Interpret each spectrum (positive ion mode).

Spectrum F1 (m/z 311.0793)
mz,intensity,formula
156.075,999,
156.009,404,C4H4N4OS+•
108.043,325,
311.079,181,C12H15N4O4S+ (precursor)
92.048,150,
245.102,108,
218.021,104,
154.059,96,
173.057,75,C6H9N2O4+
155.066,67,
157.078,60,
230.078,41,
141.051,39,
127.048,29,
157.012,25,
109.046,21,
-> Putatively Sulfadoxine (C12H14N4O4S, [M+H]+): COc1ncnc(NS(=O)(=O)c2ccc(N)cc2)c1OC Ambiguous: Sulfadimethoxine (COc1cc(NS(=O)(=O)c2ccc(N)cc2)nc(OC)n1) fits too. (Benzenoids / Benzene and substituted derivatives). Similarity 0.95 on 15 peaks. Elutes at 4.3 min.

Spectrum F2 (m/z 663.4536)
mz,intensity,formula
495.265,999,C30H40O4P+
551.327,696,C34H48O4P+
607.390,380,C38H56O4P+
439.203,374,C26H32O4P+
496.269,366,
552.332,263,
608.392,167,
663.454,113,C42H64O4P+ (precursor)
440.207,105,
383.141,99,C22H24O4P+
553.337,61,
497.273,43,
197.076,38,
323.145,37,
311.144,33,
137.055,31,
97.064,30,
123.040,30,
384.143,25,
363.172,25,
609.394,24,
209.077,24,
123.078,23,
441.209,23,
329.153,23,
-> C42H63O4P, seen as [M+H]+. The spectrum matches Tris(2,4-di-tert-butylphenyl)phosphate, CC(C)(C)c1ccc(OP(=O)(Oc2ccc(C(C)(C)C)cc2C(C)(C)C)Oc2ccc(C(C)(C)C)cc2C(C)(C)C)c(C(C)(C)C)c1 (MSI level 2). Stereochemistry is not determined. (Organic phosphoric acids and derivatives). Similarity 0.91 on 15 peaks. Elutes at 11.5 min.

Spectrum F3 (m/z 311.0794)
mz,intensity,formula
156.075,999,
108.043,396,
156.009,333,C4H4N4OS+•
92.048,194,
311.079,141,C12H15N4O4S+ (precursor)
154.059,109,
245.101,101,
173.056,82,C6H9N2O4+
218.021,80,
157.078,65,
155.067,64,
141.051,49,
230.078,42,
127.048,32,
109.046,26,
157.012,23,
-> Level 2: Sulfadoxine | C12H14N4O4S | [M+H]+ | COc1ncnc(NS(=O)(=O)c2ccc(N)cc2)c1OC Could also be Sulfadimethoxine (COc1cc(NS(=O)(=O)c2ccc(N)cc2)nc(OC)n1). (Benzenoids > Benzene and substituted derivatives). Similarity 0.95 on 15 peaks. Elutes at 4.4 min.

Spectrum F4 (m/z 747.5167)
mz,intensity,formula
575.503,999,C37H67O4+
576.506,428,
577.508,139,
123.039,118,
337.272,94,C21H37O3+
603.537,92,C39H71O4+
263.235,83,
197.075,62,
313.272,62,C19H37O3+
237.110,55,
209.076,51,
109.098,49,
137.054,48,
123.115,47,
239.237,44,C16H31O+
148.996,38,
323.145,38,
95.083,37,
385.182,37,
311.143,37,
604.540,33,
431.197,33,
223.094,33,
621.491,31,
179.065,30,
283.115,28,
401.181,26,
369.187,26,
267.120,25,
81.068,25,
181.080,25,
337.158,24,
121.060,24,
397.183,24,
221.116,23,
367.172,23,
-> C40H76O10P+; most likely C40H75O10P as [M+H]+. No structure assigned. Elutes at 9.8 min.

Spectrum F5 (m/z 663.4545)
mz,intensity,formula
495.265,999,C30H40O4P+
551.326,711,C34H48O4P+
607.392,478,C38H56O4P+
496.269,382,
439.201,378,C26H32O4P+
552.331,319,
608.392,191,
663.453,178,C42H64O4P+ (precursor)
383.142,98,C22H24O4P+
123.039,85,
497.273,71,
440.205,69,
553.334,61,
609.394,55,
197.074,52,
211.094,42,
123.079,38,
341.159,38,
363.173,37,
115.075,36,
137.056,34,
441.207,34,
345.152,34,
97.063,33,
193.084,33,
181.082,32,
121.100,31,
223.093,31,
325.161,31,
384.144,29,
123.116,28,
357.155,27,
661.306,26,
329.157,26,
210.086,26,
379.170,25,
-> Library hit: Tris(2,4-di-tert-butylphenyl)phosphate; C42H63O4P; [M+H]+; c1c(C(C)(C)C)ccc(OP(=O)(Oc2ccc(C(C)(C)C)cc2C(C)(C)C)Oc2ccc(C(C)(C)C)cc2C(C)(C)C)c1C(C)(C)C. No standard was run, so an isomer is possible. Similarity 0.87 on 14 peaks. Elutes at 11.5 min.

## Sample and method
MS platform: maXis
Sample: blank or medium control
This injection: method: C18 reverse phase UHPLC, ESI positive, Bruker maXis impact HD
Data set: GFOP - Food - Beverage - Data set 1
Tags: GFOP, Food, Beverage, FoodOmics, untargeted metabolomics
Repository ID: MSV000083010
